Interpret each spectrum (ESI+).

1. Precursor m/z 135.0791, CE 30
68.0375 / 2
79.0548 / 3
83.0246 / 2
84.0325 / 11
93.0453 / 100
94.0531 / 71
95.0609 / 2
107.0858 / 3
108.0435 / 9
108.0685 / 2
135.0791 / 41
No annotation. RT = 25.0 min

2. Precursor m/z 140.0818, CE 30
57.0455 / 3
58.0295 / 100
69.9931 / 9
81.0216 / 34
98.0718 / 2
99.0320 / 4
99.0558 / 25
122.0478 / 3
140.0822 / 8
Composition C6H10N3O+; not identified further. Estimated probability 0.99. RT = 25.0 min.
Peak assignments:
- 58.0295 C2H4NO+ (loss of C4H6N2)
- 81.0216 C4H3NO+•
- 99.0558 C4H7N2O+ (loss of C2H3N)
- 140.0822 C6H10N3O+ precursor
Ranked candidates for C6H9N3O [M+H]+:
- 11% 2-methoxy-4,6-dimethyl-1,3,5-triazine, COc1nc(C)nc(C)n1
- 89% something else

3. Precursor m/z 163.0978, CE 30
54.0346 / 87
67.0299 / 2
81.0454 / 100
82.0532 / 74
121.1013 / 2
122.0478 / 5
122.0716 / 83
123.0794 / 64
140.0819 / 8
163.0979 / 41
Composition C8H11N4+; not identified further. Estimated probability 1.00. RT = 25.0 min.
Peak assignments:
- 54.0346 C3H4N+ (loss of C5H7N3)
- 81.0454 C4H5N2+ (loss of C4H6N2)
- 122.0716 C6H8N3+ (loss of C2H3N)
- 123.0794 C6H9N3+•
- 163.0979 C8H11N4+ precursor

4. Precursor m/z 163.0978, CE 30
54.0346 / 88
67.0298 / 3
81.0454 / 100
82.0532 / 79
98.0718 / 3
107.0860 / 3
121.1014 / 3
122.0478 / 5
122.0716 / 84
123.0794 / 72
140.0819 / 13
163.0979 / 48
Composition C8H11N4+; not identified further. Estimated probability 1.00. RT = 24.9 min.
Peak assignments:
- 54.0346 C3H4N+ (loss of C5H7N3)
- 81.0454 C4H5N2+ (loss of C4H6N2)
- 122.0716 C6H8N3+ (loss of C2H3N)
- 123.0794 C6H9N3+•
- 163.0979 C8H11N4+ precursor

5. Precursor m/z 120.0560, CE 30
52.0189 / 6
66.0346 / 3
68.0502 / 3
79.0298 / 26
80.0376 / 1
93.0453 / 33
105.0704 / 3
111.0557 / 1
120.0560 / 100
Composition C6H6N3+; not identified further. Estimated probability 1.00. RT = 25.0 min.
Peak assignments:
- 52.0189 C3H2N+ (loss of C3H4N2)
- 66.0346 C4H4N+ (loss of C2H2N2)
- 79.0298 C4H3N2+ (loss of C2H3N)
- 93.0453 C5H5N2+ (loss of HCN)
- 120.0560 C6H6N3+ precursor

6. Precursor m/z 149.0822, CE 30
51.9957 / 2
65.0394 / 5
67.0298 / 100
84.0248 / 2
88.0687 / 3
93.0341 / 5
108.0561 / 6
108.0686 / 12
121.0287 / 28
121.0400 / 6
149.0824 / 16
Composition C7H9N4+; not identified further. Estimated probability 0.98. RT = 24.9 min.
Peak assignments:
- 65.0394 C5H5+ (loss of C2H4N4)
- 67.0298 C3H3N2+ (loss of C4H6N2)
- 108.0561 C5H6N3+ (loss of C2H3N)
- 108.0686 C6H8N2+•
- 149.0824 C7H9N4+ precursor
Ranked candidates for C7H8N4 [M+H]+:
- 40% (2,6-dimethylpyrimidin-4-yl)cyanamide, Cc1cc(NC#N)nc(C)n1
- 8% 5,7-dimethyl-[1,2,4]triazolo[1,5-a]pyrimidine, Cc1cc(C)n2ncnc2n1
- 6% (4,6-Dimethylpyrimidin-2-yl)cyanamide, Cc1cc(C)nc(NC#N)n1
- 46% something else

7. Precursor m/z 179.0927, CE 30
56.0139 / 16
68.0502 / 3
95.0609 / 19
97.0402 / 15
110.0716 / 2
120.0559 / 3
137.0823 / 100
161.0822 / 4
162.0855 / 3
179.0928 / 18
Composition C8H11N4O+; not identified further. Estimated probability 1.00. RT = 25.0 min.
Peak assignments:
- 56.0139 C2H2NO+ (loss of C6H9N3)
- 95.0609 C5H7N2+ (loss of C3H4N2O)
- 97.0402 C4H5N2O+ (loss of C4H6N2)
- 137.0823 C6H9N4+ (loss of C2H2O)
- 179.0928 C8H11N4O+ precursor

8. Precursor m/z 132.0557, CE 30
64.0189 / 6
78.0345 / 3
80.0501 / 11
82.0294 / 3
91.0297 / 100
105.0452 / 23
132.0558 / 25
Composition C7H6N3+; not identified further. Estimated probability 1.00. RT = 25.0 min.
Peak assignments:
- 64.0189 C4H2N+ (loss of C3H4N2)
- 91.0297 C5H3N2+ (loss of C2H3N)
- 105.0452 C6H5N2+ (loss of HCN)
- 132.0558 C7H6N3+ precursor

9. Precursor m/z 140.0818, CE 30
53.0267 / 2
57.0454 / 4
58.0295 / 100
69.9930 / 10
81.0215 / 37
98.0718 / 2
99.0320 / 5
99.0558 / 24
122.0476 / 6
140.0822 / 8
Composition C6H10N3O+; not identified further. Estimated probability 0.99. RT = 24.9 min.
Peak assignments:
- 58.0295 C2H4NO+ (loss of C4H6N2)
- 81.0215 C4H3NO+•
- 99.0558 C4H7N2O+ (loss of C2H3N)
- 140.0822 C6H10N3O+ precursor
Ranked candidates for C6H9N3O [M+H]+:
- 11% 2-methoxy-4,6-dimethyl-1,3,5-triazine, COc1nc(C)nc(C)n1
- 89% something else

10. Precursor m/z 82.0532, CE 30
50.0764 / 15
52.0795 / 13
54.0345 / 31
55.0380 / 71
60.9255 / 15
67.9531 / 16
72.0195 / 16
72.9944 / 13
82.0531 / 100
Unknown. RT = 24.9 min

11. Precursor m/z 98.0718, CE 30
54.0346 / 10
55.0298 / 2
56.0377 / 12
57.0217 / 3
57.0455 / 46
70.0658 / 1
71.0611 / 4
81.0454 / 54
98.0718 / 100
Composition C4H8N3+; not identified further. Estimated probability 1.00. RT = 24.9 min.
Peak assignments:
- 54.0346 C3H4N+ (loss of CH4N2)
- 57.0455 C2H5N2+ (loss of C2H3N)
- 71.0611 C3H7N2+ (loss of HCN)
- 81.0454 C4H5N2+ (loss of NH3)
- 98.0718 C4H8N3+ precursor

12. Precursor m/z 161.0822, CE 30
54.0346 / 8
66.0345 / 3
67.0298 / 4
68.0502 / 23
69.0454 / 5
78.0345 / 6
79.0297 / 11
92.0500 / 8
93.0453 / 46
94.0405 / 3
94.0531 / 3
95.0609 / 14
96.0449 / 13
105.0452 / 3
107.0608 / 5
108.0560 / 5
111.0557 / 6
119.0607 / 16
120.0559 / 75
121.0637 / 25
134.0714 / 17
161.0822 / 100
Composition C8H9N4+; not identified further. Estimated probability 1.00. RT = 25.0 min.
Peak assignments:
- 54.0346 C3H4N+ (loss of C5H5N3)
- 66.0345 C4H4N+ (loss of C4H5N3)
- 67.0298 C3H3N2+ (loss of C5H6N2)
- 68.0502 C4H6N+ (loss of C4H3N3)
- 69.0454 C3H5N2+ (loss of C5H4N2)
- 78.0345 C5H4N+ (loss of C3H5N3)
- 79.0297 C4H3N2+ (loss of C4H6N2)
- 92.0500 C6H6N+ (loss of C2H3N3)
- 93.0453 C5H5N2+ (loss of C3H4N2)
- 95.0609 C5H7N2+ (loss of C3H2N2)
- 105.0452 C6H5N2+ (loss of C2H4N2)
- 107.0608 C6H7N2+ (loss of C2H2N2)
- 108.0560 C5H6N3+ (loss of C3H3N)
- 119.0607 C7H7N2+ (loss of CH2N2)
- 120.0559 C6H6N3+ (loss of C2H3N)
- 121.0637 C6H7N3+•
- 134.0714 C7H8N3+ (loss of HCN)
- 161.0822 C8H9N4+ precursor

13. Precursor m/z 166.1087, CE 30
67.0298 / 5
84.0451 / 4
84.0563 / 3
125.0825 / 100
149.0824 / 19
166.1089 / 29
Composition C7H12N5+; not identified further. Estimated probability 1.00. RT = 24.9 min.
Peak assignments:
- 67.0298 C3H3N2+ (loss of C4H9N3)
- 125.0825 C5H9N4+ (loss of C2H3N)
- 149.0824 C7H9N4+ (loss of NH3)
- 166.1089 C7H12N5+ precursor

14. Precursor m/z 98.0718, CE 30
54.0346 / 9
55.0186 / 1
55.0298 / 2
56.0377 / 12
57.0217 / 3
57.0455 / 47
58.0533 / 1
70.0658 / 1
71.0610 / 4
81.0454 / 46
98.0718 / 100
Composition C4H8N3+; not identified further. Estimated probability 1.00. RT = 25.0 min.
Peak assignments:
- 54.0346 C3H4N+ (loss of CH4N2)
- 57.0455 C2H5N2+ (loss of C2H3N)
- 71.0610 C3H7N2+ (loss of HCN)
- 81.0454 C4H5N2+ (loss of NH3)
- 98.0718 C4H8N3+ precursor

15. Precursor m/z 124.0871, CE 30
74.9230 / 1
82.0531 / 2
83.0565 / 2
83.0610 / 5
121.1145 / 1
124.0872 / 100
Composition C6H10N3+; not identified further. Estimated probability 0.92. RT = 24.9 min.
Peak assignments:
- 83.0610 C4H7N2+ (loss of C2H3N)
- 124.0872 C6H10N3+ precursor

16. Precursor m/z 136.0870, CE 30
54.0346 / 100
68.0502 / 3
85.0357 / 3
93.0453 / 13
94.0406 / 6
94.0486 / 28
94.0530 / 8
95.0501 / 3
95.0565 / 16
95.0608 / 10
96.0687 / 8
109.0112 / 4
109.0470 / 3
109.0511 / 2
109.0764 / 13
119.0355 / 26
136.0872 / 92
Composition C7H10N3+; not identified further. Estimated probability 1.00. RT = 25.0 min.
Peak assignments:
- 54.0346 C3H4N+ (loss of C4H6N2)
- 93.0453 C5H5N2+ (loss of C2H5N)
- 94.0406 C4H4N3+ (loss of C3H6)
- 95.0608 C5H7N2+ (loss of C2H3N)
- 109.0764 C6H9N2+ (loss of HCN)
- 136.0872 C7H10N3+ precursor
Ranked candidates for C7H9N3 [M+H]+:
- 11% 3-(2-Methyl-1H-imidazol-1-yl)propanenitrile, Cc1nccn1CCC#N
- 89% something else

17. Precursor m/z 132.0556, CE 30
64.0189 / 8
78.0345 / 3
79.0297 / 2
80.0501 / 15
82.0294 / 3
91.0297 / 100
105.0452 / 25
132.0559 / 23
Composition C7H6N3+; not identified further. Estimated probability 1.00. RT = 24.9 min.
Peak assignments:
- 64.0189 C4H2N+ (loss of C3H4N2)
- 91.0297 C5H3N2+ (loss of C2H3N)
- 105.0452 C6H5N2+ (loss of HCN)
- 132.0559 C7H6N3+ precursor

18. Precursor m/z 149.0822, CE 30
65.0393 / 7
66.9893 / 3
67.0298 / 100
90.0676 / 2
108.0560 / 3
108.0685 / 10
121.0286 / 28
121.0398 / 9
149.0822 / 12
Composition C7H9N4+; not identified further. Estimated probability 0.98. RT = 25.0 min.
Peak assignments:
- 65.0393 C5H5+ (loss of C2H4N4)
- 67.0298 C3H3N2+ (loss of C4H6N2)
- 149.0822 C7H9N4+ precursor

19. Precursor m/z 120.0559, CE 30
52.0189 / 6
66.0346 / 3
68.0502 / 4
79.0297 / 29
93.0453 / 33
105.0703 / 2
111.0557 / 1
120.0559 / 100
Composition C6H6N3+; not identified further. Estimated probability 1.00. RT = 24.9 min.
Peak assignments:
- 52.0189 C3H2N+ (loss of C3H4N2)
- 66.0346 C4H4N+ (loss of C2H2N2)
- 79.0297 C4H3N2+ (loss of C2H3N)
- 93.0453 C5H5N2+ (loss of HCN)
- 120.0559 C6H6N3+ precursor

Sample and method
Sample origin: Mus musculus
Acquired on: Thermo Q Exactive HF-X Orbitrap
Study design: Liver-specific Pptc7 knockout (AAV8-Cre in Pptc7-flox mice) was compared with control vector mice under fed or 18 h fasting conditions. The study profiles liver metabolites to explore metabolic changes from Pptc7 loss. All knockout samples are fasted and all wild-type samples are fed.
Genotype: hepatic Pptc7 knockout
Treatment: fasting 18 h
Extract: acetonitrile/methanol/water 4/4/2
Method: HILIC positive mode
Material: Liver
Study: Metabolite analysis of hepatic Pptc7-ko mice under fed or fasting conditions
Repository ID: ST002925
